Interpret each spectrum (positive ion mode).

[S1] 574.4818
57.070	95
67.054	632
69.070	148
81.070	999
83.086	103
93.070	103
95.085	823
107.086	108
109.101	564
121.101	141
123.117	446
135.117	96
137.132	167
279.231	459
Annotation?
Peaks explained: 95.085 C7H11+, 81.070 C6H9+, 67.054 C5H7+. C36H64NO4+; most likely C36H60O4 as [M+NH4]+. No structure assigned. Eluted at 656 s.
Chance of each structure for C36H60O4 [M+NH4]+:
CCC=CCC=CCC=CCCCCCCCC(=O)OC(C=CCC=CCCCCC)CCCCCCC(=O)O, p=0.11
CCC=CCC=CCC=CCCCCCCCC(=O)OC(C=CC=CCCCCCCCC(=O)O)CCCCC (in silico), p=0.04
CCC=CCC=CCC=CCCCCCCCC(=O)OC(C)CCCC=CCC=CCCCCCCCC(=O)O, p=0.03
CCC=CCC=CCC=CCCCCCCCC(=O)OC(CCCCC=CCC=CCCCCC)CCC(=O)O, p=0.03
not listed, p=0.79

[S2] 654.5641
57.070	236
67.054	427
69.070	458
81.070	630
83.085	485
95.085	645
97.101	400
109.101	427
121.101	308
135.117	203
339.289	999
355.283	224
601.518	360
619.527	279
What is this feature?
Peaks explained: 339.289 C21H39O3+, 95.085 C7H11+. Composition C39H76NO6+; not identified further. Eluted at 659 s.

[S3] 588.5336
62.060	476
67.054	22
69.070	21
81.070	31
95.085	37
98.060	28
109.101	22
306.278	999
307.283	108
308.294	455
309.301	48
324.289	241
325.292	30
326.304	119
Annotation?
Fragments: 324.289 C20H38NO2+, 308.294 C20H38NO+, 306.278 C20H36NO+, 62.060 C2H8NO+. C38H70NO3+; most likely C38H69NO3 as [M+H]+. No structure assigned. Class: Fatty Acyls. Eluted at 684 s.
Chance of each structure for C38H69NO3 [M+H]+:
CCCCCC=CCC=CCCCCCCCC(=O)NCCOC(=O)CCCCCCCC=CCCCCCCCC (in silico), p=0.19
not listed, p=0.81

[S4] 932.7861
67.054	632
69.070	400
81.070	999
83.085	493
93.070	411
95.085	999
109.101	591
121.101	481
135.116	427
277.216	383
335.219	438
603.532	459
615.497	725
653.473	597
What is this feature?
Peaks explained: 615.497 C39H67O5+, 109.101 C8H13+, 95.085 C7H11+, 83.085 C6H11+, 81.070 C6H9+, 67.054 C5H7+. Ion formula probably C57H106NO8+. Eluted at 671 s.

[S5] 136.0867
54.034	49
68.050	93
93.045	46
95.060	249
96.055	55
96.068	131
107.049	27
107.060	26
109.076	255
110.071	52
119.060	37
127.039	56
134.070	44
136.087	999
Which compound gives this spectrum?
Fragment formulas: 109.076 C6H9N2+, 95.060 C5H7N2+, 68.050 C4H6N+. Composition C7H10N3+; not identified further. Eluted at 680 s.

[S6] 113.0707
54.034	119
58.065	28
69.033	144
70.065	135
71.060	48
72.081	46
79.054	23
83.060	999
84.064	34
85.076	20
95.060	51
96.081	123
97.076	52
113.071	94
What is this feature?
Composition C5H9N2O+; not identified further. Eluted at 647 s.

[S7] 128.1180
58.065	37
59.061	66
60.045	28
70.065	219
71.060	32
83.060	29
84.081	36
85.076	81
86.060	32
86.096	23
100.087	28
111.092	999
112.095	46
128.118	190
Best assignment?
Peaks explained: 111.092 C6H11N2+, 85.076 C4H9N2+, 70.065 C4H8N+, 59.061 C2H7N2+. Composition C6H14N3+; not identified further. Eluted at 654 s.
Chance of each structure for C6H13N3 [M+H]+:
2-(2-methyl-4,5-dihydroimidazol-1-yl)ethanamine, CC1=NCCN1CCN, p=0.10
not listed, p=0.90

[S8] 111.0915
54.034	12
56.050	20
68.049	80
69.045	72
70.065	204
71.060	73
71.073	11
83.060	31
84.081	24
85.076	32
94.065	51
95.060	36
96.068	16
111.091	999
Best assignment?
Composition C6H11N2+; not identified further. Eluted at 688 s.

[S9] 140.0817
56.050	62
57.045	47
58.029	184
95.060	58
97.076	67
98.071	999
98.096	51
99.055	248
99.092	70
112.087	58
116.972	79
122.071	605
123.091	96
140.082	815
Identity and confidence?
Peaks explained: 122.071 C6H8N3+, 99.055 C4H7N2O+, 98.071 C4H8N3+. Composition C6H10N3O+; not identified further. Eluted at 647 s.

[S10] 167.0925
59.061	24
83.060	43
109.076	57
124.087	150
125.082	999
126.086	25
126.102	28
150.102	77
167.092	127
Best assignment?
Main product ions: 125.082 C5H9N4+, 124.087 C6H10N3+, 109.076 C6H9N2+. C7H11N4O+; most likely C7H10N4O as [M+H]+. No structure assigned. Class: Organonitrogen compounds. Eluted at 659 s.
Chance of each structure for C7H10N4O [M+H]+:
CC(=O)Nc1nc(C)nc(C)n1 (in silico), p=0.06
CC(=O)Nc1nnc(C)c(C)n1 (in silico), p=0.05
N-[6-(methylamino)pyrimidin-4-yl]acetamide, CNc1cc(NC(C)=O)ncn1, p=0.04
not listed, p=0.85

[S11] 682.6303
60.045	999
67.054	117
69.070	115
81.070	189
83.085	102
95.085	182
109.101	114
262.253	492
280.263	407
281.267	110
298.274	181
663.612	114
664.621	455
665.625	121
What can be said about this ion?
Main product ions: 262.253 C18H32N+, 60.045 C2H6NO+. C42H84NO5+; most likely C42H83NO5 as [M+H]+. No structure assigned. Eluted at 655 s.

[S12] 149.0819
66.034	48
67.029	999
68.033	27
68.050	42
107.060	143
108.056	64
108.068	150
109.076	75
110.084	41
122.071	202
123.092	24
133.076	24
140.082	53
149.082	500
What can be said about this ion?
Fragments: 122.071 C6H8N3+, 109.076 C6H9N2+, 108.056 C5H6N3+, 107.060 C6H7N2+, 67.029 C3H3N2+, 66.034 C4H4N+. Composition C7H9N4+; not identified further. Eluted at 658 s.

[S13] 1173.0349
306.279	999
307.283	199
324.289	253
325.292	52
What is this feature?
Unknown. Eluted at 651 s.

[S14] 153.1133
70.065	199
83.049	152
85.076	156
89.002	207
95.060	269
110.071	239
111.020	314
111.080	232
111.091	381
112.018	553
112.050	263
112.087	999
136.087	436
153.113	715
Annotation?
Composition C7H13N4+; not identified further. Eluted at 681 s.

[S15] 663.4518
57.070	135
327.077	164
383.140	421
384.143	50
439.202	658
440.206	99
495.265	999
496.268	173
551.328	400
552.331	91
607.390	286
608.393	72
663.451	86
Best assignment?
Main product ions: 495.265 C30H40O4P+, 439.202 C26H32O4P+, 383.140 C22H24O4P+. Putatively Tris(2,4-di-tert-butylphenyl)phosphate (C42H63O4P, [M+H]+): CC(C)(C)c1ccc(OP(=O)(Oc2ccc(C(C)(C)C)cc2C(C)(C)C)Oc2ccc(C(C)(C)C)cc2C(C)(C)C)c(C(C)(C)C)c1. Compound class: Organic acids and derivatives / Organic phosphoric acids and derivatives. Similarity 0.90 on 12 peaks. Eluted at 672 s.

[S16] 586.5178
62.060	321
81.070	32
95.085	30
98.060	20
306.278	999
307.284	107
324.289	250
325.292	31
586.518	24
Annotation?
Main product ions: 324.289 C20H38NO2+, 306.278 C20H36NO+, 62.060 C2H8NO+. C38H68NO3+; most likely C38H67NO3 as [M+H]+. No structure assigned. Class: Fatty Acyls. Eluted at 650 s.
Chance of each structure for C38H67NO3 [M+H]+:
CCCCCC=CCC=CCCCCCCCC(=O)NCCOC(=O)CCCCCCCC=CCC=CCCCCC (in silico), p=0.17
CCCCCC=CCC=CCCCCCCCC(=O)N(CCO)C(=O)CCCCCCCC=CCC=CCCCCC, p=0.14
not listed, p=0.69

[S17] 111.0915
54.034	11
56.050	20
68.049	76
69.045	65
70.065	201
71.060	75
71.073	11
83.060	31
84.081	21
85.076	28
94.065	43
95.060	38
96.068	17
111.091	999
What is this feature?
Peaks explained: 71.060 C3H7N2+, 70.065 C4H8N+, 69.045 C3H5N2+, 68.049 C4H6N+. Composition C6H11N2+; not identified further. Eluted at 661 s.

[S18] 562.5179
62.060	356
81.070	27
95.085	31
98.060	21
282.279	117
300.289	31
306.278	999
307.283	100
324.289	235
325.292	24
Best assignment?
Main product ions: 324.289 C20H38NO2+, 306.278 C20H36NO+, 282.279 C18H36NO+, 62.060 C2H8NO+. C36H68NO3+; most likely C36H67NO3 as [M+H]+. No structure assigned. Eluted at 681 s.
Chance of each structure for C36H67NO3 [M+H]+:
CCCCCC=CCC=CCCCCCCCC(=O)NCCOC(=O)CCCCCCCCCCCCCCC (in silico), p=0.15
N-hexadecanoyl-N-(2-hydroxyethyl)octadeca-9,12-dienamide, CCCCCC=CCC=CCCCCCCCC(=O)N(CCO)C(=O)CCCCCCCCCCCCCCC, p=0.07
2-(hexadecanoylamino)ethyl (9Z,12Z)-octadeca-9,12-dienoate, CCCCCC=CCC=CCCCCCCCC(=O)OCCNC(=O)CCCCCCCCCCCCCCC, p=0.06
not listed, p=0.72

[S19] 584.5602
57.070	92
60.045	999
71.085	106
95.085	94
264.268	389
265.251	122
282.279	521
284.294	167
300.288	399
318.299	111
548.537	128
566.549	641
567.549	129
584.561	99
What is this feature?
Main product ions: 566.549 C36H72NO3+, 60.045 C2H6NO+. C36H74NO4+; most likely C36H73NO4 as [M+H]+. No structure assigned. Eluted at 674 s.

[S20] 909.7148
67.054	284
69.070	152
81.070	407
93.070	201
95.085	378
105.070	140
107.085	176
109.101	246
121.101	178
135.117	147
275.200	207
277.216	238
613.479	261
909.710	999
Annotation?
Fragments: 613.479 C37H66NaO5+, 95.085 C7H11+, 81.070 C6H9+, 67.054 C5H7+. Ion formula probably C55H98NaO8+. Eluted at 670 s.

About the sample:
Organism or sample type: Alternaria
MS platform: Q Exactive
Time: 3 weeks
Material: fungal culture extract
Extract: ethyl acetate
Method: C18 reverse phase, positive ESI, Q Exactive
Study: Chemical and Genetic Fungal Diversity
Tags: LCMS, ALTERNARIA
